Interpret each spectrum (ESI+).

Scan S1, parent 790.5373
<peak mz="67.0542" i="19"/> [C5H7+]
<peak mz="69.0698" i="6"/> [C5H9+]
<peak mz="79.0541" i="11"/> [C6H7+]
<peak mz="81.0698" i="19"/> [C6H9+]
<peak mz="86.0963" i="15"/> [C5H12N+]
<peak mz="91.0541" i="12"/> [C7H7+]
<peak mz="93.0698" i="11"/> [C7H9+]
<peak mz="95.0854" i="14"/> [C7H11+]
<peak mz="105.0698" i="6"/> [C8H9+]
<peak mz="107.0853" i="5"/> [C8H11+]
<peak mz="109.1010" i="6"/> [C8H13+]
<peak mz="119.0853" i="5"/> [C9H11+]
<peak mz="124.9995" i="8"/> [C2H6O4P+]
<peak mz="131.0853" i="5"/> [C10H11+]
<peak mz="133.1009" i="5"/> [C10H13+]
<peak mz="184.0729" i="70"/> [C5H15NO4P+]
<peak mz="649.5187" i="100"/> [C43H69O4+]
<peak mz="650.5225" i="6"/>
Identity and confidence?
Composition C45H77NO8P+; not identified further. Class: Glycerophospholipids. (p = 1.00). RT 495 s. Collision energy 32.

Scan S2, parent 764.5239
<peak mz="55.0544" i="5"/> [C4H7+]
<peak mz="67.0542" i="18"/> [C5H7+]
<peak mz="69.0698" i="7"/> [C5H9+]
<peak mz="79.0541" i="10"/> [C6H7+]
<peak mz="81.0698" i="20"/> [C6H9+]
<peak mz="91.0541" i="14"/> [C7H7+]
<peak mz="93.0698" i="9"/> [C7H9+]
<peak mz="95.0854" i="14"/> [C7H11+]
<peak mz="105.0696" i="8"/> [C8H9+]
<peak mz="107.0854" i="4"/>
<peak mz="109.1010" i="5"/> [C8H13+]
<peak mz="119.0853" i="9"/> [C9H11+]
<peak mz="121.1009" i="4"/>
<peak mz="133.1008" i="6"/> [C10H13+]
<peak mz="337.2734" i="19"/> [C21H37O3+]
<peak mz="623.5034" i="100"/> [C41H67O4+]
<peak mz="624.5058" i="5"/>
<peak mz="764.5225" i="6"/> [precursor]
What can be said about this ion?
phosphatidylethanolamine; PE 38:6; C43H74NO8P; [M+H]+. RT 495 s. Collision energy 32.

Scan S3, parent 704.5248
<peak mz="67.0542" i="52"/> [C5H7+]
<peak mz="79.0541" i="45"/> [C6H7+]
<peak mz="81.0698" i="42"/> [C6H9+]
<peak mz="91.0540" i="54"/> [C7H7+]
<peak mz="93.0698" i="44"/> [C7H9+]
<peak mz="95.0854" i="35"/> [C7H11+]
<peak mz="105.0697" i="33"/> [C8H9+]
<peak mz="107.0856" i="21"/> [C8H11+]
<peak mz="109.1012" i="18"/> [C8H13+]
<peak mz="117.0696" i="30"/> [C9H9+]
<peak mz="119.0853" i="35"/> [C9H11+]
<peak mz="131.0852" i="44"/> [C10H11+]
<peak mz="133.1010" i="24"/> [C10H13+]
<peak mz="145.1013" i="32"/> [C11H13+]
<peak mz="184.0731" i="58"/> [C9H12O4+•]
<peak mz="201.1628" i="20"/> [C15H21+]
<peak mz="359.2578" i="92"/> [C23H35O3+]
<peak mz="385.2732" i="100"/> [C25H37O3+]
What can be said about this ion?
Formula only (level 4): ion C45H70NO5+; adduct uncertain. RT 496 s. Collision energy 32.

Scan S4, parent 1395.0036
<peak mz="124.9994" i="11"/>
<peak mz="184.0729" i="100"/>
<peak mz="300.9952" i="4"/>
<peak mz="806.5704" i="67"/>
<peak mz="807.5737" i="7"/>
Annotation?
Unassigned. RT 497 s. Collision energy 32.

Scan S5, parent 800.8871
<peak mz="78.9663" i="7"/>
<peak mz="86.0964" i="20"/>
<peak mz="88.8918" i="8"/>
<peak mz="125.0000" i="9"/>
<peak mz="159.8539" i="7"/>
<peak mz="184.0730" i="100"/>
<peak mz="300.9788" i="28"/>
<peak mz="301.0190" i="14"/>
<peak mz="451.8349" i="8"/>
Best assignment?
Unassigned. RT 498 s. Collision energy 32.

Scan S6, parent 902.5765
<peak mz="67.0541" i="7"/> [C5H7+]
<peak mz="71.0854" i="8"/> [C5H11+]
<peak mz="79.0542" i="5"/> [C6H7+]
<peak mz="81.0698" i="8"/> [C6H9+]
<peak mz="85.1011" i="4"/>
<peak mz="91.0541" i="7"/> [C7H7+]
<peak mz="93.0698" i="4"/> [C7H9+]
<peak mz="95.0853" i="9"/> [C7H11+]
<peak mz="97.1010" i="3"/>
<peak mz="105.0699" i="4"/> [C8H9+]
<peak mz="109.1010" i="4"/>
<peak mz="119.0855" i="4"/>
<peak mz="131.0854" i="5"/> [C10H11+]
<peak mz="301.0015" i="9"/>
<peak mz="341.3047" i="22"/> [C21H41O3+]
<peak mz="625.5195" i="100"/>
<peak mz="626.5230" i="7"/>
Annotation?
PI 38:5, C47H81O13P, [M+NH4]+; phosphatidylinositol by its class-specific fragments. Sum composition; the individual chains are not resolved. RT 498 s. Collision energy 32.

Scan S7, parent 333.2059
<peak mz="81.0698" i="43"/> [C6H9+]
<peak mz="85.0646" i="24"/> [C5H9O+]
<peak mz="95.0855" i="23"/> [C7H11+]
<peak mz="105.0695" i="14"/> [C8H9+]
<peak mz="107.0854" i="15"/> [C8H11+]
<peak mz="109.0643" i="21"/> [C7H9O+]
<peak mz="109.1011" i="21"/> [C8H13+]
<peak mz="113.0593" i="14"/> [C6H9O2+]
<peak mz="121.1007" i="20"/>
<peak mz="123.0799" i="20"/>
<peak mz="123.1166" i="13"/>
<peak mz="133.1006" i="13"/> [C10H13+]
<peak mz="137.0956" i="36"/> [C9H13O+]
<peak mz="149.0961" i="13"/> [C10H13O+]
<peak mz="177.0900" i="21"/> [C11H13O2+]
<peak mz="179.1056" i="16"/> [C11H15O2+]
<peak mz="300.9895" i="21"/>
<peak mz="333.2057" i="100"/> [precursor]
Identity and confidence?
Composition C20H29O4+; not identified further. (p = 0.99). RT 500 s. Collision energy 32.

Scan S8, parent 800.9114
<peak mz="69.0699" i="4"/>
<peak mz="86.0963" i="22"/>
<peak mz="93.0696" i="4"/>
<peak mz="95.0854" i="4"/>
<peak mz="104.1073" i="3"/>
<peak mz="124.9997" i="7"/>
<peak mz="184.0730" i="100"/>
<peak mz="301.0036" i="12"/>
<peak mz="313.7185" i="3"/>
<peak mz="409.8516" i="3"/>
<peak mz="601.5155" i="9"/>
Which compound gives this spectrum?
Unassigned. RT 500 s. Collision energy 32.

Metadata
Source: Mus musculus
MS platform: Thermo Q Exactive HF hybrid Orbitrap
Medium: standard chow diet
Material: liver
Title: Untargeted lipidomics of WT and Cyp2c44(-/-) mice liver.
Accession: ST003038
